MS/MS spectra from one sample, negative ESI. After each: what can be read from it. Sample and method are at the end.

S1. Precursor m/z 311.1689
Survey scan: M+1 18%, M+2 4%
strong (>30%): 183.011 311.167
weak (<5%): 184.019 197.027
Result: Ion C17H27O3S-, likely [M-H]- of C17H28O3S; structure open. Class: Benzene and substituted derivatives. Elutes at 10.8 min. Energy setting: 35.
Structure candidates for C17H28O3S [M-H]-, most likely first: 4-undecan-3-ylbenzenesulfonic acid, CCCCCCCCC(CC)c1ccc(S(=O)(=O)O)cc1 13% | 4-undecan-6-ylbenzenesulfonic acid, CCCCCC(CCCCC)c1ccc(S(=O)(=O)O)cc1 11% | C11-LAS, CCCCCCC(CCCC)c1ccc(S(=O)(=O)O)cc1 7% | 4-undecan-2-ylbenzenesulfonic acid, CCCCCCCCCC(C)c1ccc(S(=O)(=O)O)cc1 7% | something else 62%
Peaks: 183.011 C8H7O3S- | 197.027 C9H9O3S- | 311.167 C17H27O3S- (precursor)

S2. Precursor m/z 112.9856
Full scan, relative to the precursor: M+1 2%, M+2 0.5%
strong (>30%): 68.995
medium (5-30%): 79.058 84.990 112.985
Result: The ion is C2F3O2-. Class: Carboxylic acids and derivatives. Elutes at 10.9 min. Energy setting: 35.
Peaks: 68.995 CF3- (CO2 lost) | 84.990 CF3O- (CO lost) | 112.985 C2F3O2- (precursor)

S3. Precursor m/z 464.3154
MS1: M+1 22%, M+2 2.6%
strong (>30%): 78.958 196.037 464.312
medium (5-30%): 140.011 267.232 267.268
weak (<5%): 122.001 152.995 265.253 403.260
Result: The ion is C23H47NO6P-. Class: Glycerophospholipids. Elutes at 10.8 min. Energy setting: 35.
Peaks: 78.958 O3P- | 122.001 C2H5NO3P- | 140.011 C2H7NO4P- | 152.995 C3H6O5P- | 196.037 C5H11NO5P- | 265.253 C18H33O- | 267.232 C17H31O2- | 267.268 C18H35O- | 403.260 C21H40O5P- (C2H7NO lost) | 464.312 C23H47NO6P- (precursor)

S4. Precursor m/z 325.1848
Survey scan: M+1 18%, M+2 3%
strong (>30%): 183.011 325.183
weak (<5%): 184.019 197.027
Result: The ion is C18H29O3S-. Class: Benzene and substituted derivatives. Elutes at 10.9 min. Energy setting: 35.
Peaks: 183.011 C8H7O3S- | 197.027 C9H9O3S- | 325.183 C18H29O3S- (precursor)

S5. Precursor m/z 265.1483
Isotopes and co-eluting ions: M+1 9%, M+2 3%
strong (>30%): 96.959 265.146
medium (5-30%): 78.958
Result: [M-H]- of C12H26O4S: Dodecyl sulfate, CCCCCCCCCCCCOS(=O)(=O)O, or an isomer much like it. Class: Organic sulfuric acids and derivatives. Elutes at 10.8 min. Energy setting: 35.
Structure candidates for C12H26O4S [M-H]-, most likely first: Dodecyl sulfate, CCCCCCCCCCCCOS(=O)(=O)O 90% | something else 10%
Peaks: 96.959 HO4S- | 265.146 C12H25O4S- (precursor)

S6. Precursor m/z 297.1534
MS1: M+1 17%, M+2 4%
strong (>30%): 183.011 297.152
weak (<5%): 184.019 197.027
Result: Ion C16H25O3S-, likely [M-H]- of C16H26O3S; structure open. Class: Benzene and substituted derivatives. Elutes at 10.8 min. Energy setting: 35.
Structure candidates for C16H26O3S [M-H]-, most likely first: 4-decan-3-ylbenzenesulfonic acid, CCCCCCCC(CC)c1ccc(S(=O)(=O)O)cc1 19% | 4-decan-2-ylbenzenesulfonic acid, CCCCCCCCC(C)c1ccc(S(=O)(=O)O)cc1 7% | 4-decylbenzenesulfonic acid, CCCCCCCCCCc1ccc(S(=O)(=O)O)cc1 5% | 4-decan-5-ylbenzenesulfonic acid, CCCCCC(CCCC)c1ccc(S(=O)(=O)O)cc1 4% | C10-LAS, CCCCCCC(CCC)c1ccc(S(=O)(=O)O)cc1 4% | something else 61%
Peaks: 183.011 C8H7O3S- | 197.027 C9H9O3S- | 297.152 C16H25O3S- (precursor)

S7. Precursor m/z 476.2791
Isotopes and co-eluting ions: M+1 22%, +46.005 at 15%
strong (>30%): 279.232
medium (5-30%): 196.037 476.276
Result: [M-H]- of LPE 18:2, C23H44NO7P (rule-based lipid annotation). The chain is known only by its carbons and double bonds. Elutes at 10.9 min. Energy setting: 35.
Peaks: 196.037 C5H11NO5P- | 279.232 C18H31O2- | 476.276 C23H43NO7P- (precursor)

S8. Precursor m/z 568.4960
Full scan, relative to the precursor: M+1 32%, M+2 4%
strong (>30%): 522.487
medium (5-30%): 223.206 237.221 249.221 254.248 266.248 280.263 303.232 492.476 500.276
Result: Ion C34H66NO5-, likely [M+HCOO]- of C33H65NO3; structure open. Elutes at 10.9 min. Energy setting: 35.
Peaks: 223.206 C15H27O- | 237.221 C16H29O- | 249.221 C17H29O- | 254.248 C16H32NO- | 266.248 C17H32NO- | 280.263 C18H34NO- | 303.232 C20H31O2- | 492.476 C32H62NO2- (C2H4O3 lost) | 522.487 C33H64NO3- (CH2O2 lost)

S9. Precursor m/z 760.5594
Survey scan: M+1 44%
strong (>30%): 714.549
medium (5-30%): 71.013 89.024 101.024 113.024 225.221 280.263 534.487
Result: Lipid HexCer 34:1;O3 (C40H77NO9, [M+HCOO]-); chains and positions are not fixed. Elutes at 10.8 min. Energy setting: 35.
Peaks: 71.013 C3H3O2- | 89.024 C3H5O3- | 101.024 C4H5O3- | 113.024 C5H5O3- | 225.221 C15H29O- | 280.263 C18H34NO- | 534.487 C34H64NO3- | 714.549 C40H76NO9- (CH2O2 lost)

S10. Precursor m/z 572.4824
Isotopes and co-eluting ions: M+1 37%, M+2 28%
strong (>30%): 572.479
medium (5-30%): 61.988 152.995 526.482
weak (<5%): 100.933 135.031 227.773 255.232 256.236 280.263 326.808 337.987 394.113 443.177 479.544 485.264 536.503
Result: Unknown. Elutes at 10.9 min. Energy setting: 35.

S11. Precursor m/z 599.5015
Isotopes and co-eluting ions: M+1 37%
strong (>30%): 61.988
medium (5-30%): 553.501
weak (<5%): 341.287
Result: The ion is best explained as C34H67N2O6-. Elutes at 10.9 min. Energy setting: 35.

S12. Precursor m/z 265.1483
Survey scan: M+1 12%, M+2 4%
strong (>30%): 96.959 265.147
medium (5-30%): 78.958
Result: [M-H]- of C12H26O4S: Dodecyl sulfate, CCCCCCCCCCCCOS(=O)(=O)O, or an isomer much like it. Class: Organic sulfuric acids and derivatives. Elutes at 10.9 min. Energy setting: 35.
Structure candidates for C12H26O4S [M-H]-, most likely first: Dodecyl sulfate, CCCCCCCCCCCCOS(=O)(=O)O 90% | something else 10%
Peaks: 96.959 HO4S- | 265.147 C12H25O4S- (precursor)

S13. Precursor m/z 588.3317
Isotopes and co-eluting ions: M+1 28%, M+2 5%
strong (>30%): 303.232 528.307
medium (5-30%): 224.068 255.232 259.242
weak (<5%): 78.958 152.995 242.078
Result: Lipid: LPC 20:4 (C28H50NO7P, [M+HCOO]-). Elutes at 10.9 min. Energy setting: 35.
Peaks: 78.958 O3P- | 152.995 C3H6O5P- | 224.068 C7H15NO5P- | 242.078 C7H17NO6P- | 255.232 C16H31O2- | 259.242 C19H31- | 303.232 C20H31O2- | 528.307 C27H47NO7P- (C2H4O2 lost)

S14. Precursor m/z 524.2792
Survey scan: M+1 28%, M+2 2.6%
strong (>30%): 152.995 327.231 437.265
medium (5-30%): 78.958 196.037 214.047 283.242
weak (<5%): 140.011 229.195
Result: Level 3: LPE 22:6 | C27H44NO7P | [M-H]-. Elutes at 10.8 min. Energy setting: 35.
Peaks: 78.958 O3P- | 140.011 C2H7NO4P- | 152.995 C3H6O5P- | 196.037 C5H11NO5P- | 214.047 C5H13NO6P- | 229.195 C17H25- | 283.242 C21H31- | 327.231 C22H31O2-

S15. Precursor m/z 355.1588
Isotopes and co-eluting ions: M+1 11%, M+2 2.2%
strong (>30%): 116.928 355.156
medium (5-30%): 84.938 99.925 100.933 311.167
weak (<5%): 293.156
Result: No confident match or formula. Elutes at 10.8 min. Energy setting: 35.

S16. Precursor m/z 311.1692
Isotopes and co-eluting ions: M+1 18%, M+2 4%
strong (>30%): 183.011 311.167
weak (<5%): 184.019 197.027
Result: Ion C17H27O3S-, likely [M-H]- of C17H28O3S; structure open. Class: Benzene and substituted derivatives. Elutes at 10.9 min. Energy setting: 35.
Structure candidates for C17H28O3S [M-H]-, most likely first: 4-undecan-3-ylbenzenesulfonic acid, CCCCCCCCC(CC)c1ccc(S(=O)(=O)O)cc1 13% | 4-undecan-6-ylbenzenesulfonic acid, CCCCCC(CCCCC)c1ccc(S(=O)(=O)O)cc1 11% | C11-LAS, CCCCCCC(CCCC)c1ccc(S(=O)(=O)O)cc1 7% | 4-undecan-2-ylbenzenesulfonic acid, CCCCCCCCCC(C)c1ccc(S(=O)(=O)O)cc1 7% | something else 62%
Peaks: 183.011 C8H7O3S- | 197.027 C9H9O3S- | 311.167 C17H27O3S- (precursor)

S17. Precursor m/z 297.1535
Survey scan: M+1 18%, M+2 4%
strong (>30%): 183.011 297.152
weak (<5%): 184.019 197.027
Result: Ion C16H25O3S-, likely [M-H]- of C16H26O3S; structure open. Elutes at 10.9 min. Energy setting: 35.
Structure candidates for C16H26O3S [M-H]-, most likely first: 4-decan-3-ylbenzenesulfonic acid, CCCCCCCC(CC)c1ccc(S(=O)(=O)O)cc1 19% | 4-decan-2-ylbenzenesulfonic acid, CCCCCCCCC(C)c1ccc(S(=O)(=O)O)cc1 7% | 4-decylbenzenesulfonic acid, CCCCCCCCCCc1ccc(S(=O)(=O)O)cc1 5% | 4-decan-5-ylbenzenesulfonic acid, CCCCCC(CCCC)c1ccc(S(=O)(=O)O)cc1 4% | C10-LAS, CCCCCCC(CCC)c1ccc(S(=O)(=O)O)cc1 4% | something else 61%
Peaks: 183.011 C8H7O3S- | 184.019 C8H8O3S-• | 197.027 C9H9O3S- | 297.152 C16H25O3S- (precursor)

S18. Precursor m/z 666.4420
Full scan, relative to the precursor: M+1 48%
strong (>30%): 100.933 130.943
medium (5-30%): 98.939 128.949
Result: No confident match or formula. Elutes at 10.8 min. Energy setting: 35.

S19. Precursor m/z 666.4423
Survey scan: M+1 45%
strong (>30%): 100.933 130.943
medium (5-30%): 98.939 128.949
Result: Unknown. Elutes at 10.9 min. Energy setting: 35.

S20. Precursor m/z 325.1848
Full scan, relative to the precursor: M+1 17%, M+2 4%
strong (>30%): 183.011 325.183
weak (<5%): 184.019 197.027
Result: The ion is C18H29O3S-. Class: Benzene and substituted derivatives. Elutes at 10.8 min. Energy setting: 35.
Peaks: 183.011 C8H7O3S- | 184.019 C8H8O3S-• | 197.027 C9H9O3S- | 325.183 C18H29O3S- (precursor)

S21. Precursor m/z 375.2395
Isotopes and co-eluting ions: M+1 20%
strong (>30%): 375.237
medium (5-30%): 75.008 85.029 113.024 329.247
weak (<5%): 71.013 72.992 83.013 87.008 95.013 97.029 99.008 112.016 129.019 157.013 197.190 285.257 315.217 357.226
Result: Ion C19H35O7-, likely [M-H]- of C19H36O7; structure open. Elutes at 10.9 min. Energy setting: 35.
Peaks: 71.013 C3H3O2- | 72.992 C2HO3- | 75.008 C2H3O3- | 83.013 C4H3O2- | 85.029 C4H5O2- | 87.008 C3H3O3- | 95.013 C5H3O2- | 97.029 C5H5O2- | 99.008 C4H3O3- | 113.024 C5H5O3- | 129.019 C5H5O4- | 157.013 C6H5O5- | 197.190 C13H25O- | 315.217 C17H31O5- (C2H4O2 lost) | 357.226 C19H33O6- (H2O lost) | 375.237 C19H35O7- (precursor)

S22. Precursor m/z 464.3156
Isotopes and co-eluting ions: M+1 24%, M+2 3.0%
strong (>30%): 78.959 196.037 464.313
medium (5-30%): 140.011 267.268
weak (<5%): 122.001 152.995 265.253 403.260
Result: The ion is C23H47NO6P-. Class: Glycerophospholipids. Elutes at 10.8 min. Energy setting: 35.
Peaks: 78.959 O3P- | 122.001 C2H5NO3P- | 140.011 C2H7NO4P- | 152.995 C3H6O5P- | 196.037 C5H11NO5P- | 265.253 C18H33O- | 267.268 C18H35O- | 403.260 C21H40O5P- (C2H7NO lost) | 464.313 C23H47NO6P- (precursor)

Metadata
Source: Homo sapiens
MS platform: Thermo Fusion Tribrid Orbitrap
Treatment: before FMT-AID
Clinical group: ulcerative colitis
Material: colon biopsy
This injection: sample source: Biopsy; chromatography: Reversed phase; ACQUITY UPLC CSH C18 (100 x 1 mm, 1.7 um); factor: Pre-FMT
Data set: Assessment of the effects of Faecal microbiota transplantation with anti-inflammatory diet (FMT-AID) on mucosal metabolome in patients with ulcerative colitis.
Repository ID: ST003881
